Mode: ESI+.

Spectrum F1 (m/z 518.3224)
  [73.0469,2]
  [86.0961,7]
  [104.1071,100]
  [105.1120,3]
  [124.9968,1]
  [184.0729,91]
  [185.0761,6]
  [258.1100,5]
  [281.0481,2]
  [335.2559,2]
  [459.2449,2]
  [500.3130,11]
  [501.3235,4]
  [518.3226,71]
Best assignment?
Lipid: LPC 18:3 (C26H48NO7P, [M+H]+).
Peaks:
  86.0961 C5H12N+
  104.1071 C5H14NO+
  184.0729 C5H15NO4P+
  258.1100 C8H21NO6P+
  500.3130 C26H47NO6P+ (loss of H2O)
  518.3226 precursor

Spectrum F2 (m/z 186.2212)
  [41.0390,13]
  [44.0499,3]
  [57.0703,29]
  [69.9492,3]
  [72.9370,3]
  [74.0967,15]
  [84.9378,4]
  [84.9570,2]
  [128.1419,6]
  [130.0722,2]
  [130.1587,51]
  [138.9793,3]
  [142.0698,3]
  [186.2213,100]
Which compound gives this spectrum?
Ion formula C12H28N+; adduct and structure open. Likely class: Organonitrogen compounds. Confidence 1.00.
Peaks:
  41.0390 C3H5+ (loss of C9H23N)
  44.0499 C2H6N+ (loss of C10H22)
  57.0703 C4H9+ (loss of C8H19N)
  74.0967 C4H12N+ (loss of C8H16)
  130.1587 C8H20N+ (loss of C4H8)
  186.2213 precursor

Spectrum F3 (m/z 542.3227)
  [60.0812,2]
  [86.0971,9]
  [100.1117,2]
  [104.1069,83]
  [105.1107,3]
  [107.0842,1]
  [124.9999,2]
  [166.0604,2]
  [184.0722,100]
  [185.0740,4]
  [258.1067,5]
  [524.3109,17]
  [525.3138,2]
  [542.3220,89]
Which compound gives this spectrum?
lysophosphatidylcholine; LPC 20:5; C28H48NO7P; [M+H]+.
Peaks:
  86.0971 C5H12N+
  104.1069 C5H14NO+
  184.0722 C5H15NO4P+
  524.3109 C28H47NO6P+ (loss of H2O)
  542.3220 precursor

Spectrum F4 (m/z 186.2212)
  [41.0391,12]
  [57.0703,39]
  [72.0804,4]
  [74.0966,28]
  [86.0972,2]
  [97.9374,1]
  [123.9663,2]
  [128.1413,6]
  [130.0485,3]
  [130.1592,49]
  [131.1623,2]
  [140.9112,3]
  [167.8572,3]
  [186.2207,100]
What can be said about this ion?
Ion formula C12H28N+; adduct and structure open. Confidence 1.00.
Peaks:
  41.0391 C3H5+ (loss of C9H23N)
  57.0703 C4H9+ (loss of C8H19N)
  72.0804 C4H10N+ (loss of C8H18)
  74.0966 C4H12N+ (loss of C8H16)
  86.0972 C5H12N+ (loss of C7H16)
  130.1592 C8H20N+ (loss of C4H8)
  186.2207 precursor

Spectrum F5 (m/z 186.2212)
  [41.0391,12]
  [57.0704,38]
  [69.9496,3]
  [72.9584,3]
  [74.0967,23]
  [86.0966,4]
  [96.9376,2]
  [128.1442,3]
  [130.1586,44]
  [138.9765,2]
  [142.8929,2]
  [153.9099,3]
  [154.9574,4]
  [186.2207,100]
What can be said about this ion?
Ion formula C12H28N+; adduct and structure open. Likely class: Organonitrogen compounds. Confidence 1.00.
Peaks:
  41.0391 C3H5+ (loss of C9H23N)
  57.0704 C4H9+ (loss of C8H19N)
  74.0967 C4H12N+ (loss of C8H16)
  86.0966 C5H12N+ (loss of C7H16)
  130.1586 C8H20N+ (loss of C4H8)
  186.2207 precursor

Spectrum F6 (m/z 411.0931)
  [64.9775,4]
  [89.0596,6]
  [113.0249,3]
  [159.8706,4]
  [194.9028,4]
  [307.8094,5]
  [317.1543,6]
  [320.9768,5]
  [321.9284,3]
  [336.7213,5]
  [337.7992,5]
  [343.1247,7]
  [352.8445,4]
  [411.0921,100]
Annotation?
Unassigned.

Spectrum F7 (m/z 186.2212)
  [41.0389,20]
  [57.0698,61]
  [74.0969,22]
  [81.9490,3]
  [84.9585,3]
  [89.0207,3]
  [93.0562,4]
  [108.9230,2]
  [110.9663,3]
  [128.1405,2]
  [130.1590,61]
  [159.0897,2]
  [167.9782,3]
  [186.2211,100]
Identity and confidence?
Ion formula C12H28N+; adduct and structure open. Confidence 1.00.
Peaks:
  41.0389 C3H5+ (loss of C9H23N)
  57.0698 C4H9+ (loss of C8H19N)
  74.0969 C4H12N+ (loss of C8H16)
  130.1590 C8H20N+ (loss of C4H8)
  186.2211 precursor

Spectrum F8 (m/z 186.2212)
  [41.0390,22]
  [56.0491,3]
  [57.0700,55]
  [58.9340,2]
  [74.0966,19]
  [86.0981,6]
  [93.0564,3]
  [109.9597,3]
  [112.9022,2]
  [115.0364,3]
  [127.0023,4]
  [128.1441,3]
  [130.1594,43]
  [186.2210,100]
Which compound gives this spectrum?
Ion formula C12H28N+; adduct and structure open. Likely class: Organonitrogen compounds. Confidence 1.00.
Peaks:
  41.0390 C3H5+ (loss of C9H23N)
  57.0700 C4H9+ (loss of C8H19N)
  74.0966 C4H12N+ (loss of C8H16)
  130.1594 C8H20N+ (loss of C4H8)
  186.2210 precursor

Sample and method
Organism or sample type: Homo sapiens
MS platform: 6545 Q-TOF LC/MS
Study design: The study tests how chromatographic conditions affect compound identification in untargeted metabolomics of human samples. HILIC and reversed-phase LC were compared while varying injection volume, sample dilution, gradient length and iterative acquisition.
Project: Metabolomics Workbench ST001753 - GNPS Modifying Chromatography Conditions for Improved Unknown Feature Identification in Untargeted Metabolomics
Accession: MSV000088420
